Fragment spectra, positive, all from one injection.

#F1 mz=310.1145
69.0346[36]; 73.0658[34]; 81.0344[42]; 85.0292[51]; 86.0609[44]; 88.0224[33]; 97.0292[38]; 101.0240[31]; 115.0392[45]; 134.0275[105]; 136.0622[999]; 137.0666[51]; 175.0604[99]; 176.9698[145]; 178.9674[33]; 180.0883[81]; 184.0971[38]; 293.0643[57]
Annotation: Ion C12H16N5O5+, likely [M+H]+ of C12H15N5O5; structure open. Class: Purine nucleosides. (p = 0.99). Retention time: 1.6 min.
Possible structures for C12H15N5O5 [M+H]+ (probability): CC(=O)OCC1OC(n2cnc3c(N)ncnc32)C(O)C1O (15%); CC(=O)OC1C(O)C(CO)OC1n1cnc2c(N)ncnc21 (12%); CC(=O)OC1C(CO)OC(n2cnc3c(N)ncnc32)C1O (4%); COC1OC2C(CO)OC(n3cnc4c(N)ncnc43)C2O1 (4%); other (65%)
Assigned peaks: 180.0883 C7H10N5O+ (C5H6O4 lost); 175.0604 C7H11O5+ (C5H5N5 lost); 136.0622 C5H6N5+ (C7H10O5 lost); 115.0392 C5H7O3+ (C7H9N5O2 lost); 86.0609 C4H8NO+; 85.0292 C4H5O2+; 81.0344 C5H5O+

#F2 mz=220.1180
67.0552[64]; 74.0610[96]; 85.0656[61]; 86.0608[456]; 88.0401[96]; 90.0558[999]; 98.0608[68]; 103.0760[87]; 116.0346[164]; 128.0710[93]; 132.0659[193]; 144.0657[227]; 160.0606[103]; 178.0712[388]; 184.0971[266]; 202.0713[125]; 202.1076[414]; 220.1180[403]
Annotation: Composition C9H18NO5+; not identified further. (p = 1.00). Retention time: 1.7 min.
Assigned peaks: 220.1180 C9H18NO5+ precursor; 202.1076 C9H16NO4+ (H2O lost); 184.0971 C9H14NO3+ (2 H2O lost); 178.0712 C6H12NO5+ (C3H6 lost); 160.0606 C6H10NO4+ (C3H8O lost); 144.0657 C6H10NO3+ (C3H8O2 lost); 132.0659 C5H10NO3+ (C4H8O2 lost); 128.0710 C6H10NO2+ (C3H8O3 lost); 116.0346 C4H6NO3+ (C5H12O2 lost); 103.0760 C5H11O2+ (C4H7NO3 lost); 98.0608 C5H8NO+ (C4H10O4 lost); 90.0558 C3H8NO2+ (C6H10O3 lost); 88.0401 C3H6NO2+ (C6H12O3 lost); 86.0608 C4H8NO+ (C5H10O4 lost); 85.0656 C5H9O+ (C4H9NO4 lost); 74.0610 C3H8NO+ (C6H10O4 lost); 67.0552 C5H7+ (C4H11NO5 lost)

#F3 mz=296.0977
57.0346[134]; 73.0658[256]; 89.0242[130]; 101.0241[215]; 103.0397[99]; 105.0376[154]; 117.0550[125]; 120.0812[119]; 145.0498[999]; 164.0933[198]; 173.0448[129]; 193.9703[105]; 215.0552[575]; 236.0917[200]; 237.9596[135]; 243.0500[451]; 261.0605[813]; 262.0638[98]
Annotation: Ion C10H18NO9+, likely [M+NH4]+ of C10H14O9; structure open. (p = 0.94). Retention time: 1.7 min.
Assigned peaks: 261.0605 C10H13O8+ (H2O + NH3 lost); 243.0500 C10H11O7+ (2 H2O + NH3 lost); 215.0552 C9H11O6+ (CH7NO3 lost); 193.9703 C4H2O9+•; 173.0448 C7H9O5+ (C3H9NO4 lost); 145.0498 C6H9O4+ (C4H9NO5 lost); 117.0550 C5H9O3+ (C5H9NO6 lost); 103.0397 C4H7O3+ (C6H11NO6 lost); 101.0241 C4H5O3+ (C6H13NO6 lost); 89.0242 C3H5O3+; 73.0658 C4H9O+; 57.0346 C3H5O+

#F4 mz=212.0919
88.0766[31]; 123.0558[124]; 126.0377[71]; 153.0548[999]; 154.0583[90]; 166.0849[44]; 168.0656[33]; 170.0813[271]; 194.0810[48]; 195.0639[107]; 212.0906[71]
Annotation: Ion C10H14NO4+, likely [M+H]+ of C10H13NO4; structure open. (p = 0.94). Retention time: 1.8 min.
Assigned peaks: 212.0906 C10H14NO4+ precursor; 194.0810 C10H12NO3+ (H2O lost); 170.0813 C8H12NO3+ (C2H2O lost); 153.0548 C8H9O3+ (C2H5NO lost)

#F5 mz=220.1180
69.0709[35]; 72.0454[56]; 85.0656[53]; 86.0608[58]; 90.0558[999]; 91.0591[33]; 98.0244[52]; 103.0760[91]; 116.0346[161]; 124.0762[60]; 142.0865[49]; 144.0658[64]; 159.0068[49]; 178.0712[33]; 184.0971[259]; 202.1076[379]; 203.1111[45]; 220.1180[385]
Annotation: [M+H]+, C9H17NO5, CC(C)(CO)C(O)C(=O)NCCC(=O)O, pantothenic acid [level 2] Stereochemistry is not determined. Belongs to Organic oxygen compounds / Organooxygen compounds. Retention time: 1.9 min.
Assigned peaks: 220.1180 C9H18NO5+ precursor; 202.1076 C9H16NO4+ (H2O lost); 184.0971 C9H14NO3+ (2 H2O lost); 142.0865 C7H12NO2+ (C2H6O3 lost); 124.0762 C7H10NO+ (C2H8O4 lost); 116.0346 C4H6NO3+ (piece *C(=O)NCCC(=O)O); 103.0760 C5H11O2+ (piece *C(O)C(C)(C)CO); 98.0244 C4H4NO2+ (C5H14O3 lost); 90.0558 C3H8NO2+ (C6H10O3 lost); 85.0656 C5H9O+ (C4H9NO4 lost); 72.0454 C3H6NO+ (C6H12O4 lost); 69.0709 C5H9+ (C4H9NO5 lost)

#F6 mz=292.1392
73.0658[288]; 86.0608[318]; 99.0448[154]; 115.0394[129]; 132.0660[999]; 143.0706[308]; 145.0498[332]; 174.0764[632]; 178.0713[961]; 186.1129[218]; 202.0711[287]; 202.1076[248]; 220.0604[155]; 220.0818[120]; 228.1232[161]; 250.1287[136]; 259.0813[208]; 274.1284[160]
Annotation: Ion C12H22NO7+, likely [M+H]+ of C12H21NO7; structure open. (p = 0.95). Retention time: 2.1 min.
Assigned peaks: 274.1284 C12H20NO6+ (H2O lost); 250.1287 C10H20NO6+ (C2H2O lost); 228.1232 C11H18NO4+ (CH2O2 + H2O lost); 220.0818 C8H14NO6+ (C4H8O lost); 202.1076 C9H16NO4+ (C3H6O3 lost); 202.0711 C8H12NO5+ (C4H10O2 lost); 186.1129 C9H16NO3+ (C3H6O4 lost); 178.0713 C6H12NO5+ (C6H10O2 lost); 174.0764 C7H12NO4+ (C5H10O3 lost); 145.0498 C6H9O4+ (C6H13NO3 lost); 132.0660 C5H10NO3+ (C7H12O4 lost); 115.0394 C5H7O3+ (C7H15NO4 lost); 99.0448 C5H7O2+ (C7H15NO5 lost); 86.0608 C4H8NO+; 73.0658 C4H9O+

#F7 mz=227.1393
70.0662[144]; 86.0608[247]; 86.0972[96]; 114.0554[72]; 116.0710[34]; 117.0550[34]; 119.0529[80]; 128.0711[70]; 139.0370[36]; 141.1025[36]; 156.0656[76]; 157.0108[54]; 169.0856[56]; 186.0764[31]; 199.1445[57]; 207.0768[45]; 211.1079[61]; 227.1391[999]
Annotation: Ion C11H19N2O3+, likely [M+H]+ of C11H18N2O3; structure open. Class: Carboxylic acids and derivatives. (p = 0.92). Retention time: 2.2 min.
Assigned peaks: 227.1391 C11H19N2O3+ precursor; 211.1079 C10H15N2O3+ (CH4 lost); 199.1445 C10H19N2O2+ (CO lost); 169.0856 C9H13O3+ (C2H6N2 lost); 156.0656 C7H10NO3+ (C4H9N lost); 141.1025 C7H13N2O+ (C4H6O2 lost); 128.0711 C6H10NO2+ (C5H9NO lost); 117.0550 C5H9O3+ (C6H10N2 lost); 116.0710 C5H10NO2+ (C6H9NO lost); 114.0554 C5H8NO2+ (C6H11NO lost); 86.0972 C5H12N+ (C6H7NO3 lost); 86.0608 C4H8NO+ (C7H11NO2 lost); 70.0662 C4H8N+ (C7H11NO3 lost)

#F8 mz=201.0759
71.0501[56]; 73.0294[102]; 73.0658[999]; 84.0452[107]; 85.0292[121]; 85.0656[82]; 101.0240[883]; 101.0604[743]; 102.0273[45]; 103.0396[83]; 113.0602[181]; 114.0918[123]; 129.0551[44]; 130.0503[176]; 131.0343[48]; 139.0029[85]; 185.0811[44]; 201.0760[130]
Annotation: Composition C9H13O5+; not identified further. May be an in-source fragment. (p = 0.91). Retention time: 2.2 min.
Assigned peaks: 201.0760 C9H13O5+ precursor; 131.0343 C5H7O4+ (C4H6O lost); 129.0551 C6H9O3+ (C3H4O2 lost); 113.0602 C6H9O2+ (C3H4O3 lost); 103.0396 C4H7O3+ (C5H6O2 lost); 101.0604 C5H9O2+ (C4H4O3 lost); 101.0240 C4H5O3+ (C5H8O2 lost); 85.0656 C5H9O+ (C4H4O4 lost); 85.0292 C4H5O2+ (C5H8O3 lost); 73.0658 C4H9O+ (C5H4O4 lost); 73.0294 C3H5O2+ (C6H8O3 lost); 71.0501 C4H7O+ (C5H6O4 lost)

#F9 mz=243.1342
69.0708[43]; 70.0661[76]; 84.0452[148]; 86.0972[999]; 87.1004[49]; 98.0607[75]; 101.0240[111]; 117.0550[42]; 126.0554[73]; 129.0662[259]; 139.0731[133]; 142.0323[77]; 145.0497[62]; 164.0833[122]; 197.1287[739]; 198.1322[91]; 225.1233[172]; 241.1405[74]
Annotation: Ion C11H19N2O4+, likely [M+H]+ of C11H18N2O4; structure open. Class: Carboxylic acids and derivatives. (p = 0.79). Retention time: 2.3 min.
Possible structures for C11H18N2O4 [M+H]+ (probability): 3-(5-butan-2-yl-3,6-dioxopiperazin-2-yl)propanoic acid, CCC(C)C1NC(=O)C(CCC(=O)O)NC1=O (7%); PyroglutamylIsoleucine, CCC(C)C(NC(=O)C1CCC(=O)N1)C(=O)O (6%); Pyroglutamylleucine, CC(C)CC(NC(=O)C1CCC(=O)N1)C(=O)O (5%); other (82%)
Assigned peaks: 225.1233 C11H17N2O3+ (H2O lost); 197.1287 C10H17N2O2+ (CH2O2 lost); 164.0833 C10H12O2+•; 145.0497 C6H9O4+ (C5H10N2 lost); 129.0662 C5H9N2O2+ (C6H10O2 lost); 126.0554 C6H8NO2+ (C5H11NO2 lost); 117.0550 C5H9O3+ (C6H10N2O lost); 101.0240 C4H5O3+ (C7H14N2O lost); 98.0607 C5H8NO+ (C6H11NO3 lost); 86.0972 C5H12N+ (C6H7NO4 lost); 84.0452 C4H6NO+ (C7H13NO3 lost); 70.0661 C4H8N+ (C7H11NO4 lost); 69.0708 C5H9+ (C6H10N2O4 lost)

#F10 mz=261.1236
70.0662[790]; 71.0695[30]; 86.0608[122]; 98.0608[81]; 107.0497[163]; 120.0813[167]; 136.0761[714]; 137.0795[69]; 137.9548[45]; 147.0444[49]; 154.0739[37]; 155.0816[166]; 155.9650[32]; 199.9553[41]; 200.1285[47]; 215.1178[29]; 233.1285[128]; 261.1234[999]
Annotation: [M+H]+ of C14H16N2O3: cyclo(tyrosyl-prolyl), O=C1NC(Cc2ccc(O)cc2)C(=O)N2CCCC12, or an isomer much like it. Class: Carboxylic acids and derivatives. (p = 0.96). Retention time: 2.3 min.
Possible structures for C14H16N2O3 [M+H]+ (probability): cyclo(tyrosyl-prolyl), O=C1NC(Cc2ccc(O)cc2)C(=O)N2CCCC12 (96%); other (4%)
Assigned peaks: 261.1234 C14H17N2O3+ precursor; 233.1285 C13H17N2O2+ (CO lost); 155.0816 C7H11N2O2+ (C7H6O lost); 147.0444 C9H7O2+ (C5H10N2O lost); 136.0761 C8H10NO+ (C6H7NO2 lost); 120.0813 C8H10N+ (C6H7NO3 lost); 107.0497 C7H7O+ (C7H10N2O2 lost); 98.0608 C5H8NO+ (C9H9NO2 lost); 86.0608 C4H8NO+ (C10H9NO2 lost); 70.0662 C4H8N+ (C10H9NO3 lost)

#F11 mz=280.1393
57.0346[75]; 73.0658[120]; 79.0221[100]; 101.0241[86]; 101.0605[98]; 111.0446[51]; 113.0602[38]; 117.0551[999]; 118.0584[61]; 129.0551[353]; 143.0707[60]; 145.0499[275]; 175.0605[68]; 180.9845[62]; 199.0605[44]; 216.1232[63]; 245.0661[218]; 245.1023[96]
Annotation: Ion C11H22NO7+, likely [M+NH4]+ of C11H18O7; structure open. (p = 0.90). Retention time: 2.3 min.
Assigned peaks: 245.1023 C11H17O6+ (H2O + NH3 lost); 216.1232 C10H18NO4+ (CH2O2 + H2O lost); 199.0605 C9H11O5+ (C2H11NO2 lost); 175.0605 C7H11O5+ (C4H11NO2 lost); 145.0499 C6H9O4+ (C5H13NO3 lost); 129.0551 C6H9O3+ (C5H13NO4 lost); 117.0551 C5H9O3+ (C6H13NO4 lost); 111.0446 C6H7O2+ (C5H15NO5 lost); 101.0605 C5H9O2+ (C6H13NO5 lost); 101.0241 C4H5O3+ (C7H17NO4 lost); 73.0658 C4H9O+; 57.0346 C3H5O+

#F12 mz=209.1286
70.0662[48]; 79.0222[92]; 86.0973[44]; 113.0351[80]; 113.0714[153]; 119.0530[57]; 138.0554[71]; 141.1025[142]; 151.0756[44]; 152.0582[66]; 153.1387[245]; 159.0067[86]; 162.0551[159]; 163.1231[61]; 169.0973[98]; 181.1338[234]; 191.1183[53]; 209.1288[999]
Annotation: Composition C11H17N2O2+; not identified further. This ion alone may not settle the call. (p = 0.94). Retention time: 2.4 min.
Assigned peaks: 209.1288 C11H17N2O2+ precursor; 191.1183 C11H15N2O+ (H2O lost); 181.1338 C10H17N2O+ (CO lost); 169.0973 C8H13N2O2+ (C3H4 lost); 163.1231 C10H15N2+ (CH2O2 lost); 153.1387 C9H17N2+ (C2O2 lost); 152.0582 C7H8N2O2+•; 151.0756 C9H11O2+ (C2H6N2 lost); 141.1025 C7H13N2O+ (C4H4O lost); 138.0554 C7H8NO2+ (C4H9N lost); 113.0714 C5H9N2O+ (C6H8O lost); 113.0351 C4H5N2O2+ (C7H12 lost); 86.0973 C5H12N+ (C6H5NO2 lost); 70.0662 C4H8N+ (C7H9NO2 lost)

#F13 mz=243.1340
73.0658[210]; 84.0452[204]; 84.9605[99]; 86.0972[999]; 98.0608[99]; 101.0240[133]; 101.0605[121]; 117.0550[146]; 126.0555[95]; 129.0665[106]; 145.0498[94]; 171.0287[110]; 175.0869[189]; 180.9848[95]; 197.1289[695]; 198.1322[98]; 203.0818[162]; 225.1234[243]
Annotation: Ion C11H19N2O4+, likely [M+H]+ of C11H18N2O4; structure open. (p = 0.96). Retention time: 2.5 min.
Assigned peaks: 225.1234 C11H17N2O3+ (H2O lost); 197.1289 C10H17N2O2+ (CH2O2 lost); 175.0869 C10H11N2O+ (CH8O3 lost); 145.0498 C6H9O4+ (C5H10N2 lost); 129.0665 C5H9N2O2+ (C6H10O2 lost); 126.0555 C6H8NO2+ (C5H11NO2 lost); 117.0550 C5H9O3+ (C6H10N2O lost); 101.0605 C5H9O2+ (C6H10N2O2 lost); 101.0240 C4H5O3+ (C7H14N2O lost); 98.0608 C5H8NO+ (C6H11NO3 lost); 86.0972 C5H12N+ (C6H7NO4 lost); 84.0452 C4H6NO+ (C7H13NO3 lost); 73.0658 C4H9O+ (C7H10N2O3 lost)

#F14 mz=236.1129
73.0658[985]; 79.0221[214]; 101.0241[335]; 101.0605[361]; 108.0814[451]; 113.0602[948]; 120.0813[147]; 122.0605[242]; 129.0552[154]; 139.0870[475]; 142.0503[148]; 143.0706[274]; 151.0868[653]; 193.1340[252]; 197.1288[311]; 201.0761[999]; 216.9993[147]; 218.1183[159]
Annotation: Composition C9H18NO6+; not identified further. (p = 0.99). Retention time: 2.5 min.
Assigned peaks: 201.0761 C9H13O5+ (H2O + NH3 lost); 129.0552 C6H9O3+ (C3H9NO3 lost); 113.0602 C6H9O2+ (C3H9NO4 lost); 101.0605 C5H9O2+ (C4H9NO4 lost); 101.0241 C4H5O3+ (C5H13NO3 lost); 73.0658 C4H9O+ (C5H9NO5 lost)

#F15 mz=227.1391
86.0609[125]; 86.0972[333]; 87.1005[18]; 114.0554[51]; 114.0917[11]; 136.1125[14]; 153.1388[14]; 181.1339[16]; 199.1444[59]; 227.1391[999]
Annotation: Composition C11H19N2O3+; not identified further. Class: Carboxylic acids and derivatives. (p = 1.00). Retention time: 2.6 min.
Assigned peaks: 227.1391 C11H19N2O3+ precursor; 199.1444 C10H19N2O2+ (CO lost); 181.1339 C10H17N2O+ (CH2O2 lost); 153.1388 C9H17N2+ (C2H2O3 lost); 136.1125 C9H14N+ (C2H5NO3 lost); 114.0554 C5H8NO2+ (C6H11NO lost); 86.0972 C5H12N+ (C6H7NO3 lost); 86.0609 C4H8NO+ (C7H11NO2 lost)

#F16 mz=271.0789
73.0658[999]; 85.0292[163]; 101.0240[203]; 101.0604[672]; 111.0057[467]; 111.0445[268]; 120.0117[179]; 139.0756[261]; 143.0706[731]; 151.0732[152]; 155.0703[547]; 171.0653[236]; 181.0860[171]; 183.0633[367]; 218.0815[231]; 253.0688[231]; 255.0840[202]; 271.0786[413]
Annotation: Composition C10H16NaO7+; not identified further. This ion alone may not settle the call. (p = 0.94). Retention time: 2.7 min.
Assigned peaks: 271.0786 C10H16NaO7+ precursor; 253.0688 C10H14NaO6+ (H2O lost); 183.0633 C7H12NaO4+ (C3H4O3 lost); 171.0653 C8H11O4+ (C2H5NaO3 lost); 155.0703 C8H11O3+ (C2H5NaO4 lost); 151.0732 C7H12NaO2+ (C3H4O5 lost); 139.0756 C8H11O2+ (C2H5NaO5 lost); 111.0445 C6H7O2+ (C4H9NaO5 lost); 111.0057 C3H4NaO3+ (C7H12O4 lost); 101.0604 C5H9O2+ (C5H7NaO5 lost); 101.0240 C4H5O3+ (C6H11NaO4 lost); 85.0292 C4H5O2+ (C6H11NaO5 lost); 73.0658 C4H9O+ (C6H7NaO6 lost)

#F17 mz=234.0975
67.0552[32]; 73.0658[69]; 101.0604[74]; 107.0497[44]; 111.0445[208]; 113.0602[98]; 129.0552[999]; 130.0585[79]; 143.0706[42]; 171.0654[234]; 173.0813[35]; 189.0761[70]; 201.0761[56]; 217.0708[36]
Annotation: Ion C9H16NO6+, likely [M+NH4]+ of C9H12O6; structure open. (p = 0.91). Retention time: 2.9 min.
Assigned peaks: 189.0761 C8H13O5+ (CH3NO lost); 171.0654 C8H11O4+ (CH5NO2 lost); 129.0552 C6H9O3+ (C3H7NO3 lost); 113.0602 C6H9O2+ (C3H7NO4 lost); 111.0445 C6H7O2+ (C3H9NO4 lost); 107.0497 C7H7O+ (C2H9NO5 lost); 101.0604 C5H9O2+ (C4H7NO4 lost); 73.0658 C4H9O+ (C5H7NO5 lost)

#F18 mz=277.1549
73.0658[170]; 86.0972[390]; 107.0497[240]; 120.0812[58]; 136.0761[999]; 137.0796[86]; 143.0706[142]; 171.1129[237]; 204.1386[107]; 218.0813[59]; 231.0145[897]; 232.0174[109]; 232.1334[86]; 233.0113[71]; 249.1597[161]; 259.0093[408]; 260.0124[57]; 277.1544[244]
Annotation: Ion C15H21N2O3+, likely [M+H]+ of C15H20N2O3; structure open. Class: Carboxylic acids and derivatives. (p = 0.95). Retention time: 2.9 min.
Assigned peaks: 277.1544 C15H21N2O3+ precursor; 249.1597 C14H21N2O2+ (CO lost); 232.1334 C14H18NO2+ (CH3NO lost); 218.0813 C12H12NO3+ (C3H9N lost); 204.1386 C13H18NO+ (C2H3NO2 lost); 171.1129 C8H15N2O2+ (C7H6O lost); 136.0761 C8H10NO+ (C7H11NO2 lost); 120.0812 C8H10N+ (C7H11NO3 lost); 107.0497 C7H7O+ (C8H14N2O2 lost); 86.0972 C5H12N+ (C10H9NO3 lost); 73.0658 C4H9O+

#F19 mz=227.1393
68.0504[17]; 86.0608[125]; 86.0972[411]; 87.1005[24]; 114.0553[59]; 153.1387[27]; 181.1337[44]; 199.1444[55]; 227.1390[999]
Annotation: Composition C11H19N2O3+; not identified further. Class: Carboxylic acids and derivatives. (p = 1.00). Retention time: 2.9 min.
Assigned peaks: 227.1390 C11H19N2O3+ precursor; 199.1444 C10H19N2O2+ (CO lost); 181.1337 C10H17N2O+ (CH2O2 lost); 153.1387 C9H17N2+ (C2H2O3 lost); 114.0553 C5H8NO2+ (C6H11NO lost); 86.0972 C5H12N+ (C6H7NO3 lost); 86.0608 C4H8NO+ (C7H11NO2 lost); 68.0504 C4H6N+ (C7H13NO3 lost)

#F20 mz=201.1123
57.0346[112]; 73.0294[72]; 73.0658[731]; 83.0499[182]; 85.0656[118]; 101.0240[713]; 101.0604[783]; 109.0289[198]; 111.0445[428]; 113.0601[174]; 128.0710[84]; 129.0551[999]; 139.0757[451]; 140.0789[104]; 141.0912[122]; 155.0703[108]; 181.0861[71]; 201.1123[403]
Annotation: Composition C10H17O4+; not identified further. (p = 0.97). Retention time: 2.9 min.
Assigned peaks: 201.1123 C10H17O4+ precursor; 155.0703 C8H11O3+ (C2H6O lost); 141.0912 C8H13O2+ (C2H4O2 lost); 139.0757 C8H11O2+ (C2H6O2 lost); 129.0551 C6H9O3+ (C4H8O lost); 113.0601 C6H9O2+ (C4H8O2 lost); 111.0445 C6H7O2+ (C4H10O2 lost); 109.0289 C6H5O2+ (C4H12O2 lost); 101.0604 C5H9O2+ (C5H8O2 lost); 101.0240 C4H5O3+ (C6H12O lost); 85.0656 C5H9O+ (C5H8O3 lost); 83.0499 C5H7O+ (C5H10O3 lost); 73.0658 C4H9O+ (C6H8O3 lost); 73.0294 C3H5O2+ (C7H12O2 lost); 57.0346 C3H5O+ (C7H12O3 lost)

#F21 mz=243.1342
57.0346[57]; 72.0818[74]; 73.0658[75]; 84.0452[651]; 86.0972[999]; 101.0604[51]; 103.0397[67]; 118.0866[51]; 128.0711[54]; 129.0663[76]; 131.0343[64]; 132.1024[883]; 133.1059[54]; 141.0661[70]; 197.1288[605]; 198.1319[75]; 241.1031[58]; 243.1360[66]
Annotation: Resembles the [M+H]+ spectrum of Pyroglutamylvaline (CC(C)C(NC(=O)C1CCC(=O)N1)C(=O)O, m/z 229.1183); the precursor differs by +CH2. Likely C11H18N2O4, observed as [M+H]+. The formula is firmer than the structure. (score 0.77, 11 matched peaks). Retention time: 3.0 min.
Assigned peaks: 243.1360 C11H19N2O4+ precursor; 197.1288 C10H17N2O2+ (CH2O2 lost); 132.1024 C6H14NO2+ (C5H5NO2 lost); 129.0663 C5H9N2O2+ (C6H10O2 lost); 118.0866 C5H12NO2+ (C6H7NO2 lost); 86.0972 C5H12N+ (C6H7NO4 lost); 84.0452 C4H6NO+ (C7H13NO3 lost); 72.0818 C4H10N+ (C7H9NO4 lost)

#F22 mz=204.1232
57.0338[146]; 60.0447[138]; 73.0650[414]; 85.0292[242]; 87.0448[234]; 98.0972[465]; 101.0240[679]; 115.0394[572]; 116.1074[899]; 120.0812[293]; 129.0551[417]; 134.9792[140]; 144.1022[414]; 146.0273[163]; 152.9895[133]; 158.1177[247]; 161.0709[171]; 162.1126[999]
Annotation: Composition C9H18NO4+; not identified further. Class: Carboxylic acids and derivatives. (p = 1.00). Retention time: 3.0 min.
Assigned peaks: 162.1126 C7H16NO3+ (C2H2O lost); 158.1177 C8H16NO2+ (CH2O2 lost); 144.1022 C7H14NO2+ (C2H4O2 lost); 129.0551 C6H9O3+ (C3H9NO lost); 120.0812 C8H10N+ (CH8O4 lost); 116.1074 C6H14NO+ (C3H4O3 lost); 115.0394 C5H7O3+ (C4H11NO lost); 101.0240 C4H5O3+ (C5H13NO lost); 98.0972 C6H12N+ (C3H6O4 lost); 87.0448 C4H7O2+ (C5H11NO2 lost); 85.0292 C4H5O2+ (C5H13NO2 lost); 73.0650 C4H9O+ (C5H9NO3 lost); 60.0447 C2H6NO+ (C7H12O3 lost); 57.0338 C3H5O+ (C6H13NO3 lost)

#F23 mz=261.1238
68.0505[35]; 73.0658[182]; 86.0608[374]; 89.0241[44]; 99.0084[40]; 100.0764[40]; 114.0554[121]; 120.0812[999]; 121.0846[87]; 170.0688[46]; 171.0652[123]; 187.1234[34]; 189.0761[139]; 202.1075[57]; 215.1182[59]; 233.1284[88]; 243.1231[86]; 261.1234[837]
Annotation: Ion C14H17N2O3+, likely [M+H]+ of C14H16N2O3; structure open. Class: Carboxylic acids and derivatives. (p = 0.98). Retention time: 3.0 min.
Possible structures for C14H16N2O3 [M+H]+ (probability): cyclo(Phe-4-Hyp), O=C1C(Cc2ccccc2)N=C(O)C2CC(O)CN12 (21%); cyclo(-L-Phe-D-6-Hyp), O=C1C(Cc2ccccc2)N=C(O)C2(O)CCCN12 (16%); other (63%)
Assigned peaks: 261.1234 C14H17N2O3+ precursor; 233.1284 C13H17N2O2+ (CO lost); 215.1182 C13H15N2O+ (CH2O2 lost); 120.0812 C8H10N+ (C6H7NO3 lost); 114.0554 C5H8NO2+ (C9H9NO lost); 100.0764 C5H10NO+ (C9H7NO2 lost); 99.0084 C4H3O3+ (C10H14N2 lost); 89.0241 C3H5O3+ (C11H12N2 lost); 86.0608 C4H8NO+ (C10H9NO2 lost); 73.0658 C4H9O+ (C10H8N2O2 lost)

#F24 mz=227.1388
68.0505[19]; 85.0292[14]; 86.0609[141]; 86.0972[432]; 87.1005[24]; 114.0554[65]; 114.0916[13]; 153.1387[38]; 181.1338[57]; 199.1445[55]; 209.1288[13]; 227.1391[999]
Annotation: Composition C11H19N2O3+; not identified further. Class: Carboxylic acids and derivatives. (p = 1.00). Retention time: 3.1 min.
Assigned peaks: 227.1391 C11H19N2O3+ precursor; 199.1445 C10H19N2O2+ (CO lost); 181.1338 C10H17N2O+ (CH2O2 lost); 153.1387 C9H17N2+ (C2H2O3 lost); 114.0554 C5H8NO2+ (C6H11NO lost); 86.0972 C5H12N+ (C6H7NO3 lost); 86.0609 C4H8NO+ (C7H11NO2 lost); 68.0505 C4H6N+ (C7H13NO3 lost)

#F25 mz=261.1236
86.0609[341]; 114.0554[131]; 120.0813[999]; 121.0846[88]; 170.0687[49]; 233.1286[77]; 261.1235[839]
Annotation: [M+H]+ of C14H16N2O3. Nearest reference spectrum cyclo(Phe-4-Hyp), C1C(O)CN2C(=O)C(Cc3ccccc3)NC(=O)C12; the fit is partial, so an isomer is as likely. The isomer cyclo(-L-Phe-D-6-Hyp) (O=C1C(Cc2ccccc2)NC(=O)C2(O)CCCN12) fits about as well. Belongs to Organic acids and derivatives > Carboxylic acids and derivatives. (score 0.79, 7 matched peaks). Retention time: 3.2 min.
Assigned peaks: 261.1235 C14H17N2O3+ precursor; 233.1286 C13H17N2O2+ (CO lost); 120.0813 C8H10N+ (C6H7NO3 lost); 114.0554 C5H8NO2+ (C9H9NO lost)

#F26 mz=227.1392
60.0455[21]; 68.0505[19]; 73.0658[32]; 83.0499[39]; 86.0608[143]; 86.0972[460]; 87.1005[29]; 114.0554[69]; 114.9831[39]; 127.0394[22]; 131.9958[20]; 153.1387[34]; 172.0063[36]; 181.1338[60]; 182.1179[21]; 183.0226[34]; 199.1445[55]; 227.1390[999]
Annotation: Ion C11H19N2O3+, likely [M+H]+ of C11H18N2O3; structure open. Class: Carboxylic acids and derivatives. (p = 0.97). Retention time: 3.3 min.
Possible structures for C11H18N2O3 [M+H]+ (probability): CCC(C)C1NC(=O)C2C(O)CCN2C1=O (6%); CC(C)CC1NC(=O)C2C(O)CCN2C1=O (4%); other (90%)
Assigned peaks: 227.1390 C11H19N2O3+ precursor; 199.1445 C10H19N2O2+ (CO lost); 182.1179 C10H16NO2+ (CH3NO lost); 181.1338 C10H17N2O+ (CH2O2 lost); 153.1387 C9H17N2+ (C2H2O3 lost); 127.0394 C6H7O3+ (C5H12N2 lost); 114.0554 C5H8NO2+ (C6H11NO lost); 86.0972 C5H12N+ (C6H7NO3 lost); 86.0608 C4H8NO+ (C7H11NO2 lost); 83.0499 C5H7O+ (C6H12N2O2 lost); 73.0658 C4H9O+ (C7H10N2O2 lost); 68.0505 C4H6N+ (C7H13NO3 lost); 60.0455 C2H6NO+ (C9H13NO2 lost)

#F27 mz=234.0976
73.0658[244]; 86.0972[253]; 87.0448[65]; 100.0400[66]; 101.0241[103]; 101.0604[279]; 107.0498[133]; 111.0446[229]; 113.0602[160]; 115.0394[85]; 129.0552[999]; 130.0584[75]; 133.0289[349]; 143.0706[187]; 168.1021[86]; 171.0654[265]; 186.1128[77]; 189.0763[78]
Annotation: Composition C9H16NO6+; not identified further. (p = 0.97). Retention time: 3.3 min.
Assigned peaks: 189.0763 C8H13O5+ (CH3NO lost); 171.0654 C8H11O4+ (CH5NO2 lost); 133.0289 C8H5O2+ (CH11NO4 lost); 129.0552 C6H9O3+ (C3H7NO3 lost); 115.0394 C5H7O3+ (C4H9NO3 lost); 113.0602 C6H9O2+ (C3H7NO4 lost); 111.0446 C6H7O2+ (C3H9NO4 lost); 107.0498 C7H7O+ (C2H9NO5 lost); 101.0604 C5H9O2+ (C4H7NO4 lost); 101.0241 C4H5O3+ (C5H11NO3 lost); 87.0448 C4H7O2+ (C5H9NO4 lost); 73.0658 C4H9O+ (C5H7NO5 lost)

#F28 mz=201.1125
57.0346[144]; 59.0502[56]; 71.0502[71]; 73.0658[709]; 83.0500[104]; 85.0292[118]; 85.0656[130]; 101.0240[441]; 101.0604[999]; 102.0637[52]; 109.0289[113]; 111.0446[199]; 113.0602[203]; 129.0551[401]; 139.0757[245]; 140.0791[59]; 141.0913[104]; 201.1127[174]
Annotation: Composition C10H17O4+; not identified further. (p = 0.97). Retention time: 3.3 min.
Assigned peaks: 201.1127 C10H17O4+ precursor; 141.0913 C8H13O2+ (C2H4O2 lost); 139.0757 C8H11O2+ (C2H6O2 lost); 129.0551 C6H9O3+ (C4H8O lost); 113.0602 C6H9O2+ (C4H8O2 lost); 111.0446 C6H7O2+ (C4H10O2 lost); 109.0289 C6H5O2+ (C4H12O2 lost); 101.0604 C5H9O2+ (C5H8O2 lost); 101.0240 C4H5O3+ (C6H12O lost); 85.0656 C5H9O+ (C5H8O3 lost); 85.0292 C4H5O2+ (C6H12O2 lost); 83.0500 C5H7O+ (C5H10O3 lost); 73.0658 C4H9O+ (C6H8O3 lost); 71.0502 C4H7O+ (C6H10O3 lost); 59.0502 C3H7O+ (C7H10O3 lost); 57.0346 C3H5O+ (C7H12O3 lost)

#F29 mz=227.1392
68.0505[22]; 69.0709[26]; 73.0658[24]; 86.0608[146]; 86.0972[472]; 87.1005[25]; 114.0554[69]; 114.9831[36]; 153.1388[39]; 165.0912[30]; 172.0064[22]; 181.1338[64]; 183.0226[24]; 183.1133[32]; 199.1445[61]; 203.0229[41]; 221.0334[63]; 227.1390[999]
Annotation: Ion C11H19N2O3+, likely [M+H]+ of C11H18N2O3; structure open. Class: Carboxylic acids and derivatives. (p = 0.96). Retention time: 3.4 min.
Assigned peaks: 227.1390 C11H19N2O3+ precursor; 199.1445 C10H19N2O2+ (CO lost); 183.1133 C9H15N2O2+ (C2H4O lost); 181.1338 C10H17N2O+ (CH2O2 lost); 165.0912 C10H13O2+ (CH6N2O lost); 153.1388 C9H17N2+ (C2H2O3 lost); 114.0554 C5H8NO2+ (C6H11NO lost); 86.0972 C5H12N+ (C6H7NO3 lost); 86.0608 C4H8NO+ (C7H11NO2 lost); 73.0658 C4H9O+ (C7H10N2O2 lost); 69.0709 C5H9+ (C6H10N2O3 lost); 68.0505 C4H6N+ (C7H13NO3 lost)

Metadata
Source: Fusarium fujikuroi
MS platform: Q Exactive
Study design: Fusarium fujikuroi was grown in high- or low-nitrogen ICI medium, with or without conditioned medium from Ralstonia solanacearum GMI1000 or its ralsolamycin-deficient ΔrmyA mutant. The study asks how the bacterial lipopeptide ralsolamycin changes fungal secondary metabolite production.
Medium: high-nitrogen ICI medium (60 mM NH4NO3)
Treatment: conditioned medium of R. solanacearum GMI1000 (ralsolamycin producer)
Material: culture extract
Title: Fusarium
Repository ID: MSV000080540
